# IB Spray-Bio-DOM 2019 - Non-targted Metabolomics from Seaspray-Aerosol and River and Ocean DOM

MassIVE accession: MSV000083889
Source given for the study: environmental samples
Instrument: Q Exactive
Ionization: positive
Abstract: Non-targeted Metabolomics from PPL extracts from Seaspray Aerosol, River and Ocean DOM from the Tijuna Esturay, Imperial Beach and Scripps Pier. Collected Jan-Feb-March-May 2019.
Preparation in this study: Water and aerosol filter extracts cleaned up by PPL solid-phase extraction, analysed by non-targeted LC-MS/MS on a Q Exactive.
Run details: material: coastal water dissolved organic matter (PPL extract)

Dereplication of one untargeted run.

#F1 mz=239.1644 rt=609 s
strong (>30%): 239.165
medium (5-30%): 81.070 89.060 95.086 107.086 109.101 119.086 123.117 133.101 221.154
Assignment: The ion is C14H23O3+.
Peaks:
81.070 C6H9+ (loss of C8H14O3)
95.086 C7H11+ (loss of C7H12O3)
107.086 C8H11+ (loss of C6H12O3)
109.101 C8H13+ (loss of C6H10O3)
119.086 C9H11+ (loss of C5H12O3)
123.117 C9H15+ (loss of C5H8O3)
221.154 C14H21O2+ (loss of H2O)
239.165 precursor

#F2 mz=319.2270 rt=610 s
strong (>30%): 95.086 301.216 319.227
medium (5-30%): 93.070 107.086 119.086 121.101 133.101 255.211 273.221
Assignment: The ion is C20H31O3+.
Peaks:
93.070 C7H9+
95.086 C7H11+
107.086 C8H11+
119.086 C9H11+
121.101 C9H13+ (loss of C11H18O3)
255.211 C19H27+ (loss of CH2O2 + H2O)
273.221 C19H29O+ (loss of CH2O2)
301.216 C20H29O2+ (loss of H2O)
319.227 precursor

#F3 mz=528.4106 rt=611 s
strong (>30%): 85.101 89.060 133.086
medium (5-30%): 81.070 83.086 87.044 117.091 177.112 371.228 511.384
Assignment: Likely formula C26H54O9 ([M+NH4]+, ion C26H58NO9+). Class: Organooxygen compounds.
Peaks:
81.070 C6H9+
83.086 C6H11+
85.101 C6H13+
87.044 C4H7O2+
89.060 C4H9O2+
117.091 C6H13O2+
177.112 C8H17O4+
371.228 C16H35O9+ (loss of C10H23N)
511.384 C26H55O9+ (loss of NH3)
Ranked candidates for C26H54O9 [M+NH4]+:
CCCCCCCCCCOCCOCCOCCOCCOCCOCCOCCOCCO 0.46
CC(C)CCCCCCCOCCOCCOCCOCCOCCOCCOCCOCCO 0.05
other 0.49

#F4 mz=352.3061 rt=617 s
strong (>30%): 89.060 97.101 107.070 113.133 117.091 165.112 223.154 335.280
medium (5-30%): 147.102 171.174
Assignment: Likely formula C18H38O5 ([M+NH4]+, ion C18H42NO5+). Class: Organooxygen compounds.
Peaks:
97.101 C7H13+
107.070 C4H11O3+
113.133 C8H17+
117.091 C6H13O2+
147.102 C7H15O3+
165.112 C7H17O4+ (loss of C11H25NO)
171.174 C11H23O+ (loss of C7H19NO4)
223.154 C10H23O5+ (loss of C8H19N)
335.280 C18H39O5+ (loss of NH3)

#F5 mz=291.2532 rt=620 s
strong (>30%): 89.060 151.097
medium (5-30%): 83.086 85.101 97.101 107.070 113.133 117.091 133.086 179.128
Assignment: Likely formula C16H34O4 ([M+H]+, ion C16H35O4+). Class: Organooxygen compounds.
Peaks:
83.086 C6H11+
85.101 C6H13+
97.101 C7H13+ (loss of C9H22O4)
107.070 C4H11O3+ (loss of C12H24O)
113.133 C8H17+ (loss of C8H18O4)
117.091 C6H13O2+ (loss of C10H22O2)
151.097 C6H15O4+ (loss of C10H20)
179.128 C8H19O4+ (loss of C8H16)
Ranked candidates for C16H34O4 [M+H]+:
2-[2-(2-decoxyethoxy)ethoxy]ethanol, CCCCCCCCCCOCCOCCOCCO 0.30
2-[2-[2-(8-methylnonoxy)ethoxy]ethoxy]ethanol, CC(C)CCCCCCCOCCOCCOCCO 0.16
2-[2-[2-(7-methylnonoxy)ethoxy]ethoxy]ethanol, CCC(C)CCCCCCOCCOCCOCCO 0.06
2-[2-[2-(3-methylnonoxy)ethoxy]ethoxy]ethanol, CCCCCCC(C)CCOCCOCCOCCO 0.06
other 0.42

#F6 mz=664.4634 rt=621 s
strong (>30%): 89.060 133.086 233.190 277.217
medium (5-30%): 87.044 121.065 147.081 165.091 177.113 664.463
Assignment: Level 3: related to the [M+NH4]+ ion of Nonoxynol-9, CCCCCCCCCc1ccc(OCCOCCOCCOCCOCCOCCOCCOCCOCCO)cc1, with +CH2O (+30.0106 Da). 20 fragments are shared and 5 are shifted. Formula C34H62O11, [M+NH4]+. The formula is firmer than the structure.
Peaks:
87.044 C4H7O2+
89.060 C4H9O2+
121.065 C8H9O+
147.081 C10H11O+
165.091 C10H13O2+
177.113 C8H17O4+
277.217 C18H29O2+
664.463 precursor

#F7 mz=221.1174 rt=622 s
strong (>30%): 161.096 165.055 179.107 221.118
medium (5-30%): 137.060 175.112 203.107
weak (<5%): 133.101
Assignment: The ion is C13H17O3+.
Peaks:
137.060 C8H9O2+ (loss of C5H8O)
161.096 C11H13O+ (loss of C2H4O2)
165.055 C9H9O3+ (loss of C4H8)
175.112 C12H15O+ (loss of CH2O2)
179.107 C11H15O2+ (loss of C2H2O)
203.107 C13H15O2+ (loss of H2O)
221.118 precursor

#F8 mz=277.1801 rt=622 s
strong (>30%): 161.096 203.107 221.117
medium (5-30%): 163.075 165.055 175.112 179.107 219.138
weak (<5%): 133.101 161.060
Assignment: The ion is C17H25O3+.
Peaks:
161.060 C10H9O2+ (loss of C7H16O)
161.096 C11H13O+ (loss of C6H12O2)
163.075 C10H11O2+ (loss of C7H14O)
165.055 C9H9O3+ (loss of C8H16)
175.112 C12H15O+ (loss of C5H10O2)
179.107 C11H15O2+ (loss of C6H10O)
203.107 C13H15O2+ (loss of C4H10O)
219.138 C14H19O2+ (loss of C3H6O)
221.117 C13H17O3+ (loss of C4H8)

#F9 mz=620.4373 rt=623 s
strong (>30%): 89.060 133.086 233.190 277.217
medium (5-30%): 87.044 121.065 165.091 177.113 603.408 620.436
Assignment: Level 3: related to the [M+NH4]+ ion of Nonoxynol-9, CCCCCCCCCc1ccc(OCCOCCOCCOCCOCCOCCOCCOCCOCCO)cc1, with -CH2 (-14.0157 Da). 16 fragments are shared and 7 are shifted. Ion C32H62NO10+, neutral C32H58O10. Treat the relationship as a lead only.
Peaks:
87.044 C4H7O2+
89.060 C4H9O2+
121.065 C8H9O+
165.091 C10H13O2+
177.113 C8H17O4+
233.190 C16H25O+
277.217 C18H29O2+
620.436 precursor

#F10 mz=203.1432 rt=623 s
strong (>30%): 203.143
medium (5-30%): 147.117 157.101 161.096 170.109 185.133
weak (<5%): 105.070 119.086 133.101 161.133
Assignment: Likely formula C14H18O ([M+H]+, ion C14H19O+).
Peaks:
105.070 C8H9+ (loss of C6H10O)
119.086 C9H11+ (loss of C5H8O)
147.117 C11H15+ (loss of C3H4O)
157.101 C12H13+ (loss of C2H6O)
161.096 C11H13O+ (loss of C3H6)
161.133 C12H17+ (loss of C2H2O)
170.109 C13H14+•
185.133 C14H17+ (loss of H2O)
203.143 precursor

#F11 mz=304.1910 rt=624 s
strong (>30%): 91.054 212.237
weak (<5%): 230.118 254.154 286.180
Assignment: The ion is C18H26NO3+.
Peaks:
91.054 C7H7+
230.118 C14H16NO2+ (loss of C4H10O)
286.180 C18H24NO2+ (loss of H2O)

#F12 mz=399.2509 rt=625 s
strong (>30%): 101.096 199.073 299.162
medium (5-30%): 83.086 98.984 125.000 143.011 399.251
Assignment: [M+H]+ of Tri(butoxyethyl)phosphate (C18H39O7P); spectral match. CCCCOCCOP(=O)(OCCOCCCC)OCCOCCCC.
Peaks:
83.086 C6H11+
98.984 H4O4P+
101.096 C6H13O+
125.000 C2H6O4P+
143.011 C2H8O5P+
199.073 C6H16O5P+
299.162 C12H28O6P+ (loss of C6H12O)
399.251 precursor
